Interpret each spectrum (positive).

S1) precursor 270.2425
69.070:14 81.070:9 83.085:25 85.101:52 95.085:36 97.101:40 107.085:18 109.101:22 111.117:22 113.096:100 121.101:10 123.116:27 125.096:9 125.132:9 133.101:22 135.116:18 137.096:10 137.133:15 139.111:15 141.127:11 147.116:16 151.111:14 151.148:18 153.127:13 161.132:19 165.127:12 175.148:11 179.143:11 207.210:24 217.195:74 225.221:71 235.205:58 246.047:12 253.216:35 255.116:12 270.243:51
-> Composition C16H32NO2+; not identified further. Observed at 536 s.
Peaks: 69.070 C5H9+; 81.070 C6H9+ (loss of C10H23NO2); 83.085 C6H11+ (loss of C10H21NO2); 85.101 C6H13+ (loss of C10H19NO2); 95.085 C7H11+ (loss of C9H21NO2); 97.101 C7H13+ (loss of C9H19NO2); 107.085 C8H11+ (loss of C8H21NO2); 109.101 C8H13+ (loss of C8H19NO2); 111.117 C8H15+ (loss of C8H17NO2); 113.096 C7H13O+ (loss of C9H19NO); 121.101 C9H13+ (loss of C7H19NO2); 123.116 C9H15+ (loss of C7H17NO2); 125.096 C8H13O+ (loss of C8H19NO); 125.132 C9H17+ (loss of C7H15NO2); 133.101 C10H13+ (loss of C6H19NO2); 135.116 C10H15+ (loss of C6H17NO2); 137.096 C9H13O+ (loss of C7H19NO); 137.133 C10H17+ (loss of C6H15NO2); 139.111 C9H15O+ (loss of C7H17NO); 141.127 C9H17O+ (loss of C7H15NO); 147.116 C11H15+ (loss of C5H17NO2); 151.148 C11H19+ (loss of C5H13NO2); 153.127 C10H17O+ (loss of C6H15NO); 175.148 C13H19+ (loss of C3H13NO2); 207.210 C15H27+ (loss of CH5NO2); 217.195 C16H25+ (loss of 2 H2O + NH3); 225.221 C15H29O+ (loss of CH3NO); 235.205 C16H27O+ (loss of H2O + NH3); 253.216 C16H29O2+ (loss of NH3); 270.243 C16H32NO2+ precursor

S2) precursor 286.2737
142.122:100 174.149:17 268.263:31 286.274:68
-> Composition C17H36NO2+; not identified further. Observed at 491 s.
Peaks: 142.122 C8H16NO+ (loss of C9H20O); 174.149 C9H20NO2+ (loss of C8H16); 268.263 C17H34NO+ (loss of H2O); 286.274 C17H36NO2+ precursor

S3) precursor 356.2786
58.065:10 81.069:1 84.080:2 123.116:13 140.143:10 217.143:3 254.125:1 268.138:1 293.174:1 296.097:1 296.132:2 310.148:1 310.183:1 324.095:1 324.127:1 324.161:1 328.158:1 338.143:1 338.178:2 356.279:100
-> Likely formula C20H37NO4 ([M+H]+, ion C20H38NO4+). Observed at 393 s.
Ranked candidates for C20H37NO4 [M+H]+: COC(=O)CCCCCCCCC(=O)OC1CC(C)(C)NC(C)(C)C1 (in silico), p=18%; CC1(C)CC(OC(=O)CCCCCCCCCC(=O)O)CC(C)(C)N1 (in silico), p=3%; not listed, p=79%
Peaks: 58.065 C3H8N+; 81.069 C6H9+; 84.080 C5H10N+; 123.116 C9H15+; 140.143 C9H18N+; 217.143 C11H21O4+ (loss of C9H17N); 356.279 C20H38NO4+ precursor

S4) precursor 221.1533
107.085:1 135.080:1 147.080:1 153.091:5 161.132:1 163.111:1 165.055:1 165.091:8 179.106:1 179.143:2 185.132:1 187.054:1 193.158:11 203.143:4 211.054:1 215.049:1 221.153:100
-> Composition C14H21O2+; not identified further. Observed at 582 s.
Peaks: 107.085 C8H11+ (loss of C6H10O2); 135.080 C9H11O+ (loss of C5H10O); 147.080 C10H11O+ (loss of C4H10O); 153.091 C9H13O2+ (loss of C5H8); 161.132 C12H17+ (loss of C2H4O2); 163.111 C11H15O+ (loss of C3H6O); 165.091 C10H13O2+ (loss of C4H8); 179.106 C11H15O2+ (loss of C3H6); 179.143 C12H19O+ (loss of C2H2O); 185.132 C14H17+ (loss of 2 H2O); 193.158 C13H21O+ (loss of CO); 203.143 C14H19O+ (loss of H2O); 221.153 C14H21O2+ precursor

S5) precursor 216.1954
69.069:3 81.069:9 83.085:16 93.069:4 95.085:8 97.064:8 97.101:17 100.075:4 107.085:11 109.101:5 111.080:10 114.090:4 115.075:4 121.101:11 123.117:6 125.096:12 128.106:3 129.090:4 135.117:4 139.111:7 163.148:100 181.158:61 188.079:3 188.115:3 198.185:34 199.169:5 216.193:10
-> Composition C12H26NO2+; not identified further. Observed at 362 s.
Peaks: 81.069 C6H9+ (loss of C6H17NO2); 83.085 C6H11+ (loss of C6H15NO2); 95.085 C7H11+ (loss of C5H15NO2); 97.064 C6H9O+ (loss of C6H17NO); 97.101 C7H13+ (loss of C5H13NO2); 107.085 C8H11+ (loss of C4H15NO2); 109.101 C8H13+ (loss of C4H13NO2); 111.080 C7H11O+ (loss of C5H15NO); 121.101 C9H13+ (loss of C3H13NO2); 123.117 C9H15+ (loss of C3H11NO2); 139.111 C9H15O+ (loss of C3H11NO); 163.148 C12H19+ (loss of 2 H2O + NH3); 181.158 C12H21O+ (loss of H2O + NH3); 198.185 C12H24NO+ (loss of H2O); 199.169 C12H23O2+ (loss of NH3); 216.193 C12H26NO2+ precursor

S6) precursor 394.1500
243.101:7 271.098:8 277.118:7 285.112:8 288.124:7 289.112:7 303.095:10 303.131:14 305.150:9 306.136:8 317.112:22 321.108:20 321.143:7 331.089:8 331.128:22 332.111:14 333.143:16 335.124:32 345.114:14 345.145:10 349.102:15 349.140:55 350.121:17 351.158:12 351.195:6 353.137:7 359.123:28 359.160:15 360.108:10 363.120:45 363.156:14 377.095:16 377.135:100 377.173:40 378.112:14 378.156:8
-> No confident match or formula. Observed at 152 s.

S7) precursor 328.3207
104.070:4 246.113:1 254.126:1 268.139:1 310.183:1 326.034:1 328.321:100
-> Composition C20H42NO2+; not identified further. Observed at 575 s.
Peaks: 104.070 C4H10NO2+; 328.321 C20H42NO2+ precursor

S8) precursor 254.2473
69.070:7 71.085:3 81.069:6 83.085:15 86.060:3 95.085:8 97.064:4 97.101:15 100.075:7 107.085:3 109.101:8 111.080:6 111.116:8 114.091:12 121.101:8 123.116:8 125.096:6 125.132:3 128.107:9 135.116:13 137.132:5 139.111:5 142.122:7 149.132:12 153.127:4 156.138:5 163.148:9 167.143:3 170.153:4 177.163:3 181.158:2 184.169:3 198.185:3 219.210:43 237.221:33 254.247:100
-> Likely formula C16H31NO ([M+H]+, ion C16H32NO+). Observed at 615 s.
Peaks: 69.070 C5H9+ (loss of C11H23NO); 71.085 C5H11+ (loss of C11H21NO); 81.069 C6H9+ (loss of C10H23NO); 83.085 C6H11+ (loss of C10H21NO); 86.060 C4H8NO+ (loss of C12H24); 95.085 C7H11+ (loss of C9H21NO); 97.064 C6H9O+ (loss of C10H23N); 97.101 C7H13+ (loss of C9H19NO); 100.075 C5H10NO+ (loss of C11H22); 107.085 C8H11+ (loss of C8H21NO); 109.101 C8H13+ (loss of C8H19NO); 111.080 C7H11O+ (loss of C9H21N); 111.116 C8H15+ (loss of C8H17NO); 114.091 C6H12NO+ (loss of C10H20); 121.101 C9H13+ (loss of C7H19NO); 123.116 C9H15+ (loss of C7H17NO); 125.096 C8H13O+ (loss of C8H19N); 125.132 C9H17+ (loss of C7H15NO); 128.107 C7H14NO+ (loss of C9H18); 135.116 C10H15+ (loss of C6H17NO); 137.132 C10H17+ (loss of C6H15NO); 139.111 C9H15O+ (loss of C7H17N); 142.122 C8H16NO+ (loss of C8H16); 153.127 C10H17O+ (loss of C6H15N); 156.138 C9H18NO+ (loss of C7H14); 167.143 C11H19O+ (loss of C5H13N); 170.153 C10H20NO+ (loss of C6H12); 177.163 C13H21+ (loss of C3H11NO); 181.158 C12H21O+ (loss of C4H11N); 184.169 C11H22NO+ (loss of C5H10); 198.185 C12H24NO+ (loss of C4H8); 219.210 C16H27+ (loss of H2O + NH3); 237.221 C16H29O+ (loss of NH3); 254.247 C16H32NO+ precursor

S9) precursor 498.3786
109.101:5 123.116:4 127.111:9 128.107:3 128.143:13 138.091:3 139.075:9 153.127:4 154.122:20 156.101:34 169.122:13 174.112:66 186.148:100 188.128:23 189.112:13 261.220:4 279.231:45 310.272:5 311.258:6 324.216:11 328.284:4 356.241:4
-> Composition C28H52NO6+; not identified further. Observed at 604 s.
Peaks: 109.101 C8H13+; 123.116 C9H15+; 127.111 C8H15O+; 128.143 C8H18N+; 139.075 C8H11O2+; 153.127 C10H17O+; 154.122 C9H16NO+; 156.101 C8H14NO2+; 169.122 C10H17O2+; 174.112 C8H16NO3+; 186.148 C10H20NO2+; 188.128 C9H18NO3+; 189.112 C9H17O4+; 279.231 C18H31O2+; 310.272 C19H36NO2+ (loss of C9H16O4); 311.258 C19H35O3+ (loss of C9H17NO3); 324.216 C18H30NO4+ (loss of C10H22O2); 328.284 C19H38NO3+ (loss of C9H14O3); 356.241 C19H34NO5+ (loss of C9H18O)

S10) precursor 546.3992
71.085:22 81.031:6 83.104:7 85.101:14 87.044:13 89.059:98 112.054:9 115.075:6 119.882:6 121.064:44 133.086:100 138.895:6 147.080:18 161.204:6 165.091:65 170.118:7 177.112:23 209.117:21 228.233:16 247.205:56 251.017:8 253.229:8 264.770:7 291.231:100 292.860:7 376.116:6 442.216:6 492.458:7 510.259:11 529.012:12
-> Likely formula C29H52O8 ([M+NH4]+, ion C29H56NO8+). Observed at 600 s.
Ranked candidates for C29H52O8 [M+NH4]+: CCCCCCCCCc1ccc(OCCOCCOCCOCCOCCOCCOCCO)cc1, p=49%; CCCCCCC(C)(C)c1ccc(OCCOCCOCCOCCOCCOCCOCCO)cc1, p=6%; CCC(C)CCC(CC)c1ccc(OCCOCCOCCOCCOCCOCCOCCO)cc1, p=5%; CC(C)CCCCCCc1ccc(OCCOCCOCCOCCOCCOCCOCCO)cc1, p=3%; not listed, p=37%
Peaks: 71.085 C5H11+; 85.101 C6H13+; 87.044 C4H7O2+; 115.075 C6H11O2+; 121.064 C8H9O+; 147.080 C10H11O+; 165.091 C10H13O2+; 170.118 C9H16NO2+; 209.117 C12H17O3+; 247.205 C17H27O+; 291.231 C19H31O2+

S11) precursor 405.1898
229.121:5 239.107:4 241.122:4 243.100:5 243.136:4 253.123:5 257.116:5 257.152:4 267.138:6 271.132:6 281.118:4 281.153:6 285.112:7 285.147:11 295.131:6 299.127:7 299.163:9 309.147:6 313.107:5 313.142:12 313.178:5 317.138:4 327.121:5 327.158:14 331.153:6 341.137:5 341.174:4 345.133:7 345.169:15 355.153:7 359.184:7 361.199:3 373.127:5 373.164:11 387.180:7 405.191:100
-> Likely formula C22H28O7 ([M+H]+, ion C22H29O7+). Observed at 466 s.
Peaks: 229.121 C15H17O2+ (loss of C7H12O5); 241.122 C16H17O2+ (loss of C6H12O5); 243.100 C15H15O3+ (loss of C7H14O4); 257.116 C16H17O3+ (loss of C6H12O4); 257.152 C17H21O2+ (loss of C5H8O5); 271.132 C17H19O3+ (loss of C5H10O4); 281.153 C19H21O2+ (loss of C3H8O5); 285.112 C17H17O4+ (loss of C5H12O3); 285.147 C18H21O3+ (loss of C4H8O4); 295.131 C19H19O3+ (loss of C3H10O4); 299.127 C18H19O4+ (loss of C4H10O3); 299.163 C19H23O3+ (loss of C3H6O4); 309.147 C20H21O3+ (loss of C2H8O4); 313.142 C19H21O4+ (loss of C3H8O3); 313.178 C20H25O3+ (loss of C2H4O4); 317.138 C18H21O5+ (loss of C4H8O2); 327.121 C19H19O5+ (loss of C3H10O2); 327.158 C20H23O4+ (loss of C2H6O3); 331.153 C19H23O5+ (loss of C3H6O2); 341.137 C20H21O5+ (loss of C2H8O2); 341.174 C21H25O4+ (loss of CH2O2 + H2O); 345.133 C19H21O6+ (loss of C3H8O); 345.169 C20H25O5+ (loss of C2H4O2); 355.153 C21H23O5+ (loss of CH6O2); 359.184 C21H27O5+ (loss of CH2O2); 361.199 C21H29O5+ (loss of CO2); 373.164 C21H25O6+ (loss of CH4O); 387.180 C22H27O6+ (loss of H2O); 405.191 C22H29O7+ precursor

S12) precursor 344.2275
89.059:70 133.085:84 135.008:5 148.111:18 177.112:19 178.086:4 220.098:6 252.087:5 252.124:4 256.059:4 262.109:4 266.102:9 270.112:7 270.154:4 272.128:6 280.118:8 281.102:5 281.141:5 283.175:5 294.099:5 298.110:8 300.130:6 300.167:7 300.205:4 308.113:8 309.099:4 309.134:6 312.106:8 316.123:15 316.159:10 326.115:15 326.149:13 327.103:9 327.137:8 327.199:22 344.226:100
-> Composition C14H34NO8+; not identified further. Likely class: Organooxygen compounds. Observed at 179 s.
Peaks: 89.059 C4H9O2+; 133.085 C6H13O3+; 177.112 C8H17O4+ (loss of C6H17NO4); 178.086 C10H12NO2+ (loss of C4H22O6); 270.154 C10H24NO7+ (loss of C4H10O); 283.175 C12H27O7+ (loss of C2H7NO); 327.199 C14H31O8+ (loss of NH3); 344.226 C14H34NO8+ precursor

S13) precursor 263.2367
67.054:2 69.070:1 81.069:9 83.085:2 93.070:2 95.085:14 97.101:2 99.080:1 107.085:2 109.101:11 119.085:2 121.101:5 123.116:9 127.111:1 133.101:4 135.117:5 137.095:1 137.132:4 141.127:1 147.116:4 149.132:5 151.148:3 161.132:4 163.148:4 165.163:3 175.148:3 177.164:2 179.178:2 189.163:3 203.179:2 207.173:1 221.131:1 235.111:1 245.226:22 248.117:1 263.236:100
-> Composition C18H31O+; not identified further. Observed at 596 s.
Peaks: 67.054 C5H7+ (loss of C13H24O); 69.070 C5H9+ (loss of C13H22O); 81.069 C6H9+ (loss of C12H22O); 83.085 C6H11+ (loss of C12H20O); 93.070 C7H9+ (loss of C11H22O); 95.085 C7H11+ (loss of C11H20O); 97.101 C7H13+ (loss of C11H18O); 99.080 C6H11O+ (loss of C12H20); 107.085 C8H11+ (loss of C10H20O); 109.101 C8H13+ (loss of C10H18O); 119.085 C9H11+ (loss of C9H20O); 121.101 C9H13+ (loss of C9H18O); 123.116 C9H15+ (loss of C9H16O); 127.111 C8H15O+ (loss of C10H16); 133.101 C10H13+ (loss of C8H18O); 135.117 C10H15+ (loss of C8H16O); 137.095 C9H13O+ (loss of C9H18); 137.132 C10H17+ (loss of C8H14O); 141.127 C9H17O+ (loss of C9H14); 147.116 C11H15+ (loss of C7H16O); 149.132 C11H17+ (loss of C7H14O); 151.148 C11H19+ (loss of C7H12O); 161.132 C12H17+ (loss of C6H14O); 163.148 C12H19+ (loss of C6H12O); 165.163 C12H21+ (loss of C6H10O); 175.148 C13H19+ (loss of C5H12O); 177.164 C13H21+ (loss of C5H10O); 179.178 C13H23+ (loss of C5H8O); 189.163 C14H21+ (loss of C4H10O); 203.179 C15H23+ (loss of C3H8O); 207.173 C14H23O+ (loss of C4H8); 245.226 C18H29+ (loss of H2O); 263.236 C18H31O+ precursor

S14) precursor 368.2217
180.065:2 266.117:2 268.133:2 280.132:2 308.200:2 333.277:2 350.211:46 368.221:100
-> Composition C23H30NO3+; not identified further. Observed at 603 s.
Peaks: 180.065 C9H10NO3+ (loss of C14H20); 280.132 C18H18NO2+ (loss of C5H12O); 308.200 C21H26NO+ (loss of C2H4O2); 350.211 C23H28NO2+ (loss of H2O); 368.221 C23H30NO3+ precursor

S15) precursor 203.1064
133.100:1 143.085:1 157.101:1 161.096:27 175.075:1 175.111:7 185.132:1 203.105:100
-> Composition C13H15O2+; not identified further. Observed at 573 s.
Peaks: 161.096 C11H13O+ (loss of C2H2O); 175.075 C11H11O2+ (loss of C2H4); 175.111 C12H15O+ (loss of CO); 203.105 C13H15O2+ precursor

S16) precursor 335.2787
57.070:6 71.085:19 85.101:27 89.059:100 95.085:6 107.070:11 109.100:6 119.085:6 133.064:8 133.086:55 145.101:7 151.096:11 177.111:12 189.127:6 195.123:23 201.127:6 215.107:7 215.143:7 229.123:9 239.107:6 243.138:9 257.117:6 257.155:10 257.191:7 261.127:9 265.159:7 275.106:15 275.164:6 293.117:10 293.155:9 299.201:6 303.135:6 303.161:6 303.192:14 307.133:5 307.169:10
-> Likely formula C18H38O5 ([M+H]+, ion C18H39O5+). Likely class: Organooxygen compounds. Observed at 572 s.
Ranked candidates for C18H38O5 [M+H]+: 2-[2-[2-(2-decoxyethoxy)ethoxy]ethoxy]ethanol, CCCCCCCCCCOCCOCCOCCOCCO, p=44%; not listed, p=56%
Peaks: 57.070 C4H9+; 71.085 C5H11+; 85.101 C6H13+; 95.085 C7H11+; 107.070 C4H11O3+; 109.100 C8H13+; 119.085 C9H11+; 145.101 C11H13+ (loss of C7H26O5); 151.096 C6H15O4+ (loss of C12H24O); 195.123 C8H19O5+ (loss of C10H20)

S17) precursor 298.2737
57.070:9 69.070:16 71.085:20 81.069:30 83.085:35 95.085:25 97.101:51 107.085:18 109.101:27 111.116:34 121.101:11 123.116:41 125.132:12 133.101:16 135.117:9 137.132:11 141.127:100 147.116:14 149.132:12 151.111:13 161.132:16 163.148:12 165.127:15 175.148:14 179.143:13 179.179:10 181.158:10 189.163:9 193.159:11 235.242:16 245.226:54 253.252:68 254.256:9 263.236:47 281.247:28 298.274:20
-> Composition C18H36NO2+; not identified further. Observed at 581 s.
Peaks: 57.070 C4H9+; 69.070 C5H9+; 71.085 C5H11+; 81.069 C6H9+; 83.085 C6H11+; 95.085 C7H11+; 97.101 C7H13+; 107.085 C8H11+ (loss of C10H25NO2); 109.101 C8H13+ (loss of C10H23NO2); 111.116 C8H15+ (loss of C10H21NO2); 121.101 C9H13+ (loss of C9H23NO2); 123.116 C9H15+ (loss of C9H21NO2); 125.132 C9H17+ (loss of C9H19NO2); 133.101 C10H13+ (loss of C8H23NO2); 135.117 C10H15+ (loss of C8H21NO2); 137.132 C10H17+ (loss of C8H19NO2); 141.127 C9H17O+ (loss of C9H19NO); 147.116 C11H15+ (loss of C7H21NO2); 149.132 C11H17+ (loss of C7H19NO2); 151.111 C10H15O+ (loss of C8H21NO); 161.132 C12H17+ (loss of C6H19NO2); 163.148 C12H19+ (loss of C6H17NO2); 179.179 C13H23+ (loss of C5H13NO2); 181.158 C12H21O+ (loss of C6H15NO); 235.242 C17H31+ (loss of CH5NO2); 245.226 C18H29+ (loss of 2 H2O + NH3); 253.252 C17H33O+ (loss of CH3NO); 263.236 C18H31O+ (loss of H2O + NH3); 281.247 C18H33O2+ (loss of NH3); 298.274 C18H36NO2+ precursor

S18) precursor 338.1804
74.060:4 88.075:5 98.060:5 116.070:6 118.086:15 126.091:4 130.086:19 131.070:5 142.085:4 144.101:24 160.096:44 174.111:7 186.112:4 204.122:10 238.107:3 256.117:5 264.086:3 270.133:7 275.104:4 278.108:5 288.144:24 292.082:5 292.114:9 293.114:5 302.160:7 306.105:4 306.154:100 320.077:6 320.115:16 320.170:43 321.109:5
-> Likely formula C14H27NO8 ([M+H]+, ion C14H28NO8+). Observed at 67 s.
Peaks: 74.060 C3H8NO+; 88.075 C4H10NO+; 98.060 C5H8NO+; 116.070 C5H10NO2+; 118.086 C5H12NO2+; 130.086 C6H12NO2+; 131.070 C6H11O3+; 142.085 C7H12NO2+ (loss of C7H16O6); 144.101 C7H14NO2+ (loss of C7H14O6); 160.096 C7H14NO3+ (loss of C7H14O5); 174.111 C8H16NO3+ (loss of C6H12O5); 186.112 C9H16NO3+ (loss of C5H12O5); 204.122 C9H18NO4+ (loss of C5H10O4); 256.117 C12H18NO5+ (loss of C2H10O3); 270.133 C13H20NO5+ (loss of CH8O3); 288.144 C13H22NO6+ (loss of CH6O2); 306.154 C13H24NO7+ (loss of CH4O); 320.170 C14H26NO7+ (loss of H2O)

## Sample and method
Source given for the study: environmental samples
MS platform: Q Exactive
Setting: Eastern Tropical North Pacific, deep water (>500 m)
Material: deep seawater dissolved organic matter
Title: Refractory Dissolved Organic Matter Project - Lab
Tags: dissolved organic matter
Repository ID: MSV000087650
